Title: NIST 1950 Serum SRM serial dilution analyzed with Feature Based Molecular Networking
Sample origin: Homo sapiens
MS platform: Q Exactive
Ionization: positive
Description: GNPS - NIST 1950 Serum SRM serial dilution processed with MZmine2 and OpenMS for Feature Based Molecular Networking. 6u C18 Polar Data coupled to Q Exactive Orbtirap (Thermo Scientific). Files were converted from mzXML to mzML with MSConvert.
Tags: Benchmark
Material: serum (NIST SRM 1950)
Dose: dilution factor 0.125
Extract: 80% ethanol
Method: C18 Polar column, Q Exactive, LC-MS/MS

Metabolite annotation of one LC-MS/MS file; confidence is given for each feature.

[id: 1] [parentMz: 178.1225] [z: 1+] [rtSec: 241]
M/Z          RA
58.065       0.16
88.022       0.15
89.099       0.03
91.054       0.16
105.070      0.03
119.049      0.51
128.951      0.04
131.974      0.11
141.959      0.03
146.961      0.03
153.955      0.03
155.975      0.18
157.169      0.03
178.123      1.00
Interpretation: The ion is C11H16NO+.
Peak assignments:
178.123 C11H16NO+ precursor
119.049 C8H7O+ (loss of C3H9N)
105.070 C8H9+ (loss of C3H7NO)
91.054 C7H7+ (loss of C4H9NO)
58.065 C3H8N+
Structure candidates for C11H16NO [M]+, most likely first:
trimethyl(phenacyl)azanium, C[N+](C)(C)CC(=O)c1ccccc1 (0.23)
(3-formylphenyl)methyl-trimethylazanium, C[N+](C)(C)Cc1cccc(C=O)c1 (0.18)
(2-formylphenyl)methyl-trimethylazanium, C[N+](C)(C)Cc1ccccc1C=O (0.17)
(4-formylphenyl)methyl-trimethylazanium, C[N+](C)(C)Cc1ccc(C=O)cc1 (0.04)
other (0.38)

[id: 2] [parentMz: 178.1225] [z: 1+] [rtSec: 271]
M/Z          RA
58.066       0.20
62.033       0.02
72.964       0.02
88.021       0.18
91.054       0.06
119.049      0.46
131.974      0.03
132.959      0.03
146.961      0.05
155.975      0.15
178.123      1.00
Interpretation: The ion is C11H16NO+.
Peak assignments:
178.123 C11H16NO+ precursor
119.049 C8H7O+ (loss of C3H9N)
91.054 C7H7+ (loss of C4H9NO)
58.066 C3H8N+
Structure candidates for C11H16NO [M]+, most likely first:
trimethyl(phenacyl)azanium, C[N+](C)(C)CC(=O)c1ccccc1 (0.23)
(3-formylphenyl)methyl-trimethylazanium, C[N+](C)(C)Cc1cccc(C=O)c1 (0.18)
(2-formylphenyl)methyl-trimethylazanium, C[N+](C)(C)Cc1ccccc1C=O (0.17)
(4-formylphenyl)methyl-trimethylazanium, C[N+](C)(C)Cc1ccc(C=O)cc1 (0.04)
other (0.38)

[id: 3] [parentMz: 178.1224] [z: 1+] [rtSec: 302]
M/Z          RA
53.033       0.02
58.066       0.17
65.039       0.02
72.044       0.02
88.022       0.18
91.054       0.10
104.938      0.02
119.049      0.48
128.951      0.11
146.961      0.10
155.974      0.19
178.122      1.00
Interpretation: The ion is C11H16NO+.
Peak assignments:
178.122 C11H16NO+ precursor
119.049 C8H7O+ (loss of C3H9N)
91.054 C7H7+ (loss of C4H9NO)
72.044 C3H6NO+
65.039 C5H5+
58.066 C3H8N+
Structure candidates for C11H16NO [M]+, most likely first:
trimethyl(phenacyl)azanium, C[N+](C)(C)CC(=O)c1ccccc1 (0.23)
(3-formylphenyl)methyl-trimethylazanium, C[N+](C)(C)Cc1cccc(C=O)c1 (0.18)
(2-formylphenyl)methyl-trimethylazanium, C[N+](C)(C)Cc1ccccc1C=O (0.17)
(4-formylphenyl)methyl-trimethylazanium, C[N+](C)(C)Cc1ccc(C=O)cc1 (0.04)
other (0.38)

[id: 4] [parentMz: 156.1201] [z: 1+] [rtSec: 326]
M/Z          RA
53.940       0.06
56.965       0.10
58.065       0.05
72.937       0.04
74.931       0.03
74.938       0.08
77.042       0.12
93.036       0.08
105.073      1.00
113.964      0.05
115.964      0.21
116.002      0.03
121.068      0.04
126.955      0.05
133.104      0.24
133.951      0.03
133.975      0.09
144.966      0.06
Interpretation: Not annotated.

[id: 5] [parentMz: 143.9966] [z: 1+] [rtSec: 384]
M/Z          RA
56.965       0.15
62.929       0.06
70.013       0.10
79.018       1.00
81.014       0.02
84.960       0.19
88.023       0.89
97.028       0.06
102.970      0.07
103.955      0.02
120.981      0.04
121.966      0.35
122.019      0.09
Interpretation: Not annotated.

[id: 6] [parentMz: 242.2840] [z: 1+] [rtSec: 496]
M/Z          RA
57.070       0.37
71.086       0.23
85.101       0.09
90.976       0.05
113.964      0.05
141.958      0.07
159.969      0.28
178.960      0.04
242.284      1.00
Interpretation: The ion is C16H36N+. Likely class: Organonitrogen compounds.
Peak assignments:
242.284 C16H36N+ precursor
85.101 C6H13+
71.086 C5H11+
57.070 C4H9+

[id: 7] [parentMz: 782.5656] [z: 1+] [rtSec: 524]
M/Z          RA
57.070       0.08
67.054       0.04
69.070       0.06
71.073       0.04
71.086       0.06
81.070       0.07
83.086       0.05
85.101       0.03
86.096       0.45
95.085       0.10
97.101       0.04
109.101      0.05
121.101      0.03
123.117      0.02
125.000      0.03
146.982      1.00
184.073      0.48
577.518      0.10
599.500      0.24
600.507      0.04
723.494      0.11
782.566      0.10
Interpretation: The ion is C42H82NNaO8P+. Likely class: Glycerophospholipids.
Peak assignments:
782.566 C42H82NNaO8P+ precursor
723.494 C39H73NaO8P+ (loss of C3H9N)
600.507 C33H72NNaO4P+
146.982 C2H5NaO4P+
109.101 C8H13+
95.085 C7H11+
86.096 C5H12N+
83.086 C6H11+
81.070 C6H9+
71.086 C5H11+
69.070 C5H9+
67.054 C5H7+
57.070 C4H9+

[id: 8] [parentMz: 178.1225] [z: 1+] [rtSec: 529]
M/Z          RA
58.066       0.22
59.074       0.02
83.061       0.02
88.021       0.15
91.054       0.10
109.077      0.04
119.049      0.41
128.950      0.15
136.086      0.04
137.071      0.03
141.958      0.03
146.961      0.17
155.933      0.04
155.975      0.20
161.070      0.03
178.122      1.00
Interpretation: The ion is C11H16NO+.
Peak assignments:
178.122 C11H16NO+ precursor
119.049 C8H7O+ (loss of C3H9N)
91.054 C7H7+ (loss of C4H9NO)
58.066 C3H8N+
Structure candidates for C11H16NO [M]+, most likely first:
(2-formylphenyl)methyl-trimethylazanium, C[N+](C)(C)Cc1ccccc1C=O (0.14)
trimethyl(phenacyl)azanium, C[N+](C)(C)CC(=O)c1ccccc1 (0.14)
(3-formylphenyl)methyl-trimethylazanium, C[N+](C)(C)Cc1cccc(C=O)c1 (0.11)
(4-formylphenyl)methyl-trimethylazanium, C[N+](C)(C)Cc1ccc(C=O)cc1 (0.07)
other (0.54)

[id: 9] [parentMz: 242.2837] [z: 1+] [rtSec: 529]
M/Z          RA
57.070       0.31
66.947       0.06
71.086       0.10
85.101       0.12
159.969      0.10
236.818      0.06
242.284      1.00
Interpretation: The ion is C16H36N+. Likely class: Organonitrogen compounds.
Peak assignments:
242.284 C16H36N+ precursor
85.101 C6H13+
71.086 C5H11+
57.070 C4H9+

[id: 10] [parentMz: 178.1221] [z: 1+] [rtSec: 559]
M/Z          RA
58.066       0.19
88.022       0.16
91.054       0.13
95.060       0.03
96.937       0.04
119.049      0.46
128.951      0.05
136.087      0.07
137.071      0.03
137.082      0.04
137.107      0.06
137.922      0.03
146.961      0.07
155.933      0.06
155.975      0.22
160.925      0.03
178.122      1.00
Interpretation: The ion is C11H16NO+.
Peak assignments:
178.122 C11H16NO+ precursor
119.049 C8H7O+ (loss of C3H9N)
91.054 C7H7+ (loss of C4H9NO)
58.066 C3H8N+
Structure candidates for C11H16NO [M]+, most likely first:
trimethyl(phenacyl)azanium, C[N+](C)(C)CC(=O)c1ccccc1 (0.40)
(2-formylphenyl)methyl-trimethylazanium, C[N+](C)(C)Cc1ccccc1C=O (0.14)
(3-formylphenyl)methyl-trimethylazanium, C[N+](C)(C)Cc1cccc(C=O)c1 (0.10)
(4-formylphenyl)methyl-trimethylazanium, C[N+](C)(C)Cc1ccc(C=O)cc1 (0.03)
other (0.33)

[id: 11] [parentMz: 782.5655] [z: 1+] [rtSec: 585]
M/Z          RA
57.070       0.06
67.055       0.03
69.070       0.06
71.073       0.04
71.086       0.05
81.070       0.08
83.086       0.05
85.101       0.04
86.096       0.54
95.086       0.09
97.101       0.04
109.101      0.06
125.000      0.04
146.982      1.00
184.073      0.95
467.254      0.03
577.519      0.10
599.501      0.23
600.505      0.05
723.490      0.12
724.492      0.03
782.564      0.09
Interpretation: The ion is C42H82NNaO8P+. Likely class: Glycerophospholipids.
Peak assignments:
782.564 C42H82NNaO8P+ precursor
723.490 C39H73NaO8P+ (loss of C3H9N)
146.982 C2H5NaO4P+
109.101 C8H13+
97.101 C7H13+
95.086 C7H11+
86.096 C5H12N+
83.086 C6H11+
81.070 C6H9+
71.086 C5H11+
69.070 C5H9+
57.070 C4H9+

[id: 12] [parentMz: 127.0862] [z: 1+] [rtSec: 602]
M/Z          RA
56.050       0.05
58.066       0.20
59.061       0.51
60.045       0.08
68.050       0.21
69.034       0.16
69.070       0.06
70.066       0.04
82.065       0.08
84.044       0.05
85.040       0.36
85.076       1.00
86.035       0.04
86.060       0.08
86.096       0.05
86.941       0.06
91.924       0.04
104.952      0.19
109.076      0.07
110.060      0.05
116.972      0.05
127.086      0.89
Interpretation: The ion is C6H11N2O+.
Peak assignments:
127.086 C6H11N2O+ precursor
110.060 C6H8NO+ (loss of NH3)
109.076 C6H9N2+ (loss of H2O)
86.060 C4H8NO+ (loss of C2H3N)
85.076 C4H9N2+ (loss of C2H2O)
85.040 C3H5N2O+ (loss of C3H6)
84.044 C4H6NO+ (loss of C2H5N)
82.065 C5H8N+ (loss of CH3NO)
70.066 C4H8N+ (loss of C2H3NO)
69.070 C5H9+ (loss of CH2N2O)
69.034 C4H5O+ (loss of C2H6N2)
68.050 C4H6N+ (loss of C2H5NO)
60.045 C2H6NO+ (loss of C4H5N)
59.061 C2H7N2+ (loss of C4H4O)
58.066 C3H8N+ (loss of C3H3NO)
56.050 C3H6N+ (loss of C3H5NO)

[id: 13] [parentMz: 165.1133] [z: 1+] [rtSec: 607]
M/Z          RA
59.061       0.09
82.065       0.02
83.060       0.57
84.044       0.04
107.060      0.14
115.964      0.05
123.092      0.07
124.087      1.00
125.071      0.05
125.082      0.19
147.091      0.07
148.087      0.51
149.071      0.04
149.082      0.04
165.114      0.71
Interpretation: The ion is C8H13N4+.
Peak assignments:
165.114 C8H13N4+ precursor
149.082 C7H9N4+ (loss of CH4)
148.087 C8H10N3+ (loss of NH3)
125.082 C5H9N4+ (loss of C3H4)
124.087 C6H10N3+ (loss of C2H3N)
123.092 C7H11N2+ (loss of CH2N2)
107.060 C6H7N2+ (loss of C2H6N2)
83.060 C4H7N2+ (loss of C4H6N2)
59.061 C2H7N2+

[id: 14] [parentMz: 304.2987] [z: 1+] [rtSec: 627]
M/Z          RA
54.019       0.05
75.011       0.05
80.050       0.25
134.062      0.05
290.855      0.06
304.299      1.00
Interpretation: The ion is C21H38N+. Likely class: Pyridines and derivatives.
Peak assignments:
304.299 C21H38N+ precursor
80.050 C5H6N+

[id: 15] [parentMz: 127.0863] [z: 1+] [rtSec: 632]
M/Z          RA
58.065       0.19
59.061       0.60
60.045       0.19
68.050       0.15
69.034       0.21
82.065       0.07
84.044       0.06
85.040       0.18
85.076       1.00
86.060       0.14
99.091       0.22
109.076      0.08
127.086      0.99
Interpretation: The ion is C6H11N2O+.
Peak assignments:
127.086 C6H11N2O+ precursor
109.076 C6H9N2+ (loss of H2O)
99.091 C5H11N2+ (loss of CO)
86.060 C4H8NO+ (loss of C2H3N)
85.076 C4H9N2+ (loss of C2H2O)
85.040 C3H5N2O+ (loss of C3H6)
84.044 C4H6NO+ (loss of C2H5N)
82.065 C5H8N+ (loss of CH3NO)
69.034 C4H5O+ (loss of C2H6N2)
68.050 C4H6N+ (loss of C2H5NO)
60.045 C2H6NO+ (loss of C4H5N)
59.061 C2H7N2+ (loss of C4H4O)
58.065 C3H8N+ (loss of C3H3NO)

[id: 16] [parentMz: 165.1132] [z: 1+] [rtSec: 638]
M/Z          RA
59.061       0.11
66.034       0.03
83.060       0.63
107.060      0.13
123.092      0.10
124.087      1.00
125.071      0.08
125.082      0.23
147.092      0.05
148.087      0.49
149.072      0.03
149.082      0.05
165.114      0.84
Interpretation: The ion is C8H13N4+.
Peak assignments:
165.114 C8H13N4+ precursor
149.082 C7H9N4+ (loss of CH4)
148.087 C8H10N3+ (loss of NH3)
125.082 C5H9N4+ (loss of C3H4)
124.087 C6H10N3+ (loss of C2H3N)
123.092 C7H11N2+ (loss of CH2N2)
107.060 C6H7N2+ (loss of C2H6N2)
83.060 C4H7N2+ (loss of C4H6N2)
59.061 C2H7N2+

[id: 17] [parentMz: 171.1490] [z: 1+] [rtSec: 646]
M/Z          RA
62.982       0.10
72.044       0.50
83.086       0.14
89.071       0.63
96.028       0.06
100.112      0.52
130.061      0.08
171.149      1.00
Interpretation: Likely formula C9H18N2O ([M+H]+, ion C9H19N2O+).
Peak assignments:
171.149 C9H19N2O+ precursor
100.112 C6H14N+ (loss of C3H5NO)
89.071 C3H9N2O+ (loss of C6H10)
83.086 C6H11+ (loss of C3H8N2O)
72.044 C3H6NO+ (loss of C6H13N)

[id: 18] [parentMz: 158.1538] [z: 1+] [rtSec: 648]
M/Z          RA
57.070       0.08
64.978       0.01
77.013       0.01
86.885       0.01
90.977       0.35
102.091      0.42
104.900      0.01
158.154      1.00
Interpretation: Likely formula C9H19NO ([M+H]+, ion C9H20NO+).
Peak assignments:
158.154 C9H20NO+ precursor
102.091 C5H12NO+ (loss of C4H8)
57.070 C4H9+
Structure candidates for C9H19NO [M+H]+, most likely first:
3-methyl-N-(2-methylpropyl)butanamide, CC(C)CNC(=O)CC(C)C (0.04)
N,N-dibutylformamide, CCCCN(C=O)CCCC (0.04)
N-(2-methylpropyl)pentanamide, CCCCC(=O)NCC(C)C (0.04)
other (0.88)

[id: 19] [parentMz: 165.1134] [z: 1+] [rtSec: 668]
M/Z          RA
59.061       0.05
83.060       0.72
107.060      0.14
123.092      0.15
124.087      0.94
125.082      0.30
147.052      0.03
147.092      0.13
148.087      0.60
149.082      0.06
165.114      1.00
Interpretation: The ion is C8H13N4+.
Peak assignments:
165.114 C8H13N4+ precursor
149.082 C7H9N4+ (loss of CH4)
148.087 C8H10N3+ (loss of NH3)
125.082 C5H9N4+ (loss of C3H4)
124.087 C6H10N3+ (loss of C2H3N)
123.092 C7H11N2+ (loss of CH2N2)
107.060 C6H7N2+ (loss of C2H6N2)
83.060 C4H7N2+ (loss of C4H6N2)
59.061 C2H7N2+

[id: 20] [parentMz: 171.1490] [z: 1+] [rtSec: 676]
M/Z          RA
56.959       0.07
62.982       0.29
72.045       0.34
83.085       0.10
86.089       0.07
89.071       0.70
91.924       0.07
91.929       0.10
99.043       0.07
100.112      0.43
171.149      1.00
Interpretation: Likely formula C9H18N2O ([M+H]+, ion C9H19N2O+).
Peak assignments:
171.149 C9H19N2O+ precursor
100.112 C6H14N+ (loss of C3H5NO)
89.071 C3H9N2O+ (loss of C6H10)
83.085 C6H11+ (loss of C3H8N2O)
72.045 C3H6NO+ (loss of C6H13N)

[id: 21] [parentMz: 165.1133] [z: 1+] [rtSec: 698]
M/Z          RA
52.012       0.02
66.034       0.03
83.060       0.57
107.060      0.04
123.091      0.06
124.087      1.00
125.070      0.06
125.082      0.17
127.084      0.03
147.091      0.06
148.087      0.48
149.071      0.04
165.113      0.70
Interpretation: The ion is C8H13N4+.
Peak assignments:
165.113 C8H13N4+ precursor
148.087 C8H10N3+ (loss of NH3)
125.082 C5H9N4+ (loss of C3H4)
124.087 C6H10N3+ (loss of C2H3N)
123.091 C7H11N2+ (loss of CH2N2)
107.060 C6H7N2+ (loss of C2H6N2)
83.060 C4H7N2+ (loss of C4H6N2)

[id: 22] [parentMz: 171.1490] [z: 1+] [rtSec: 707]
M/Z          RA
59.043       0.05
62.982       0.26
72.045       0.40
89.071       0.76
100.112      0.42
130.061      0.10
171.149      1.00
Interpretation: Likely formula C9H18N2O ([M+H]+, ion C9H19N2O+).
Peak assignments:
171.149 C9H19N2O+ precursor
100.112 C6H14N+ (loss of C3H5NO)
89.071 C3H9N2O+ (loss of C6H10)
72.045 C3H6NO+ (loss of C6H13N)

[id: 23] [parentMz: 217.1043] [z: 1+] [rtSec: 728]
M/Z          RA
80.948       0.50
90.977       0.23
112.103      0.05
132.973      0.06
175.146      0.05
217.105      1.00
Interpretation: Unassigned.

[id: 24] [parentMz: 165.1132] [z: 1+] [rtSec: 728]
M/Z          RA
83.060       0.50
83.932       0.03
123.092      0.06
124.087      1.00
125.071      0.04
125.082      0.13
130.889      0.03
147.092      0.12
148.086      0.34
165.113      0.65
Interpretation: The ion is C8H13N4+.
Peak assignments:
165.113 C8H13N4+ precursor
148.086 C8H10N3+ (loss of NH3)
125.082 C5H9N4+ (loss of C3H4)
124.087 C6H10N3+ (loss of C2H3N)
123.092 C7H11N2+ (loss of CH2N2)
83.060 C4H7N2+ (loss of C4H6N2)

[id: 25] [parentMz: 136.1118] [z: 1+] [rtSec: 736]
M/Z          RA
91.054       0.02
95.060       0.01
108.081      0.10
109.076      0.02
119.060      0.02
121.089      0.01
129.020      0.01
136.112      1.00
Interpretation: The ion is C9H14N+.
Peak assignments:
136.112 C9H14N+ precursor
121.089 C8H11N+•
108.081 C7H10N+ (loss of C2H4)
91.054 C7H7+ (loss of C2H7N)
